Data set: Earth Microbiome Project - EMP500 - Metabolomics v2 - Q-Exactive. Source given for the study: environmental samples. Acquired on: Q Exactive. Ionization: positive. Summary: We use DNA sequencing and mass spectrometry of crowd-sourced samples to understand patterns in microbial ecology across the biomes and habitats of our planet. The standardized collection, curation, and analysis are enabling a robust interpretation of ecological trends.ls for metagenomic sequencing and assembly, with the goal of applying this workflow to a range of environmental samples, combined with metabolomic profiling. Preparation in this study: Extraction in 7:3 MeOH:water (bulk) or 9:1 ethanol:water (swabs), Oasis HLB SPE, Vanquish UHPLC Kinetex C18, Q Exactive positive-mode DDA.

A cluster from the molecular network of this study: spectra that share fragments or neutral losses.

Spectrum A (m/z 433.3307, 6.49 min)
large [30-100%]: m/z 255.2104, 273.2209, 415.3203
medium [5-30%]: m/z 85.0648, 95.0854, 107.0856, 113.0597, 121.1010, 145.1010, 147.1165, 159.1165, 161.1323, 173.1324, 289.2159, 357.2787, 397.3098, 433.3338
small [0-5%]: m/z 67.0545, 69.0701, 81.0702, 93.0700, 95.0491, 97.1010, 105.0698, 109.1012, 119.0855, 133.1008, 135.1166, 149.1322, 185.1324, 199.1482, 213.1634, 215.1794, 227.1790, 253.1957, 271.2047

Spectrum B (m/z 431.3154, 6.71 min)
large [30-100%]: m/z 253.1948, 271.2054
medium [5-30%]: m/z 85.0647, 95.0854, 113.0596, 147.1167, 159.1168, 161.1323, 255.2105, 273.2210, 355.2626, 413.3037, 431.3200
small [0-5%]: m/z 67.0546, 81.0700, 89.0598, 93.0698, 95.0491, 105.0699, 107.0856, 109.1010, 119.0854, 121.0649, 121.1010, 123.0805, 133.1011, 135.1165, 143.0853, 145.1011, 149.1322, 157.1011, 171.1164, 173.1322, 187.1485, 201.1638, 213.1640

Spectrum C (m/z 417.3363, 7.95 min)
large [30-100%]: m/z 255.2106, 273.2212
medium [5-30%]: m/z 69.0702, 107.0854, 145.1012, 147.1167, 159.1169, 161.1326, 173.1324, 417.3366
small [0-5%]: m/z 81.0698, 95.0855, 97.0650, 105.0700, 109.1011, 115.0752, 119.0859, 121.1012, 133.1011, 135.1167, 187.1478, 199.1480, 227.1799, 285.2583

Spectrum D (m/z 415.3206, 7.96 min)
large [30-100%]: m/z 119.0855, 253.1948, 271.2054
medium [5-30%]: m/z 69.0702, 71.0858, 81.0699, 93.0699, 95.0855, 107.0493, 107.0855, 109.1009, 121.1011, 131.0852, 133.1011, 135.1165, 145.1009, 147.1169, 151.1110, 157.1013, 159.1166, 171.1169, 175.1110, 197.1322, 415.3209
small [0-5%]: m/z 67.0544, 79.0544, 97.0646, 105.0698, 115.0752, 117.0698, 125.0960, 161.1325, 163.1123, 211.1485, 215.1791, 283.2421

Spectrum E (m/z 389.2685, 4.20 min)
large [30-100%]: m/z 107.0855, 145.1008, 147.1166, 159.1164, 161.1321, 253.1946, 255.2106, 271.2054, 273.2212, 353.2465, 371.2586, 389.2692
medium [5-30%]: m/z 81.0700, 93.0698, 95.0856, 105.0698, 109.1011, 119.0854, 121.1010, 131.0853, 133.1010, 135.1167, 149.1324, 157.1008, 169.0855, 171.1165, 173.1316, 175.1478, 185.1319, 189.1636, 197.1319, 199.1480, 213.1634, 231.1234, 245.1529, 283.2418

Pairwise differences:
C - D: 2.0157 (+H2)
A - C: 15.9944 (+O)
A - B: 2.0152 (+H2)
A - E: 44.0622 (+C3H8)

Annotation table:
C: [M+H]+, C27H44O3, CC1CCC2(OC1)OC1CC3C4CCC5CC(O)CCC5(C)C4CCC3(C)C1C2C, Tigogenin [level 2]
D: Formula C27H42O3, ion [M+H]+. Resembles diosgenin (CC1CCC2(OC1)OC1CC3C4CC=C5CC(O)CCC5(C)C4CCC3(C)C1C2C) but not peak for peak; possibly an isomer.
A: Level 3: related to the [M+H]+ ion of Tigogenin, CC1CCC2(OC1)OC1CC3C4CCC5CC(O)CCC5(C)C4CCC3(C)C1C2C, with +O (+15.9949 Da). So [M+H]+ of C27H44O4. Suggests an extra oxygen (hydroxylated or oxidized form). The link is tentative.
B: C27H43O4+; most likely C27H42O4 as [M+H]+. No structure assigned. Class: Steroids and steroid derivatives.
E: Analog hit: a known compound | CC(C(O)CC(=O)O)C1CCC2C3C(O)CC4CC(O)CCC4(C)C3CCC12C | [M+H-2H2O]+ | delta +15.9949 | +O. That gives C24H37O4+. Treat the relationship as a lead only.
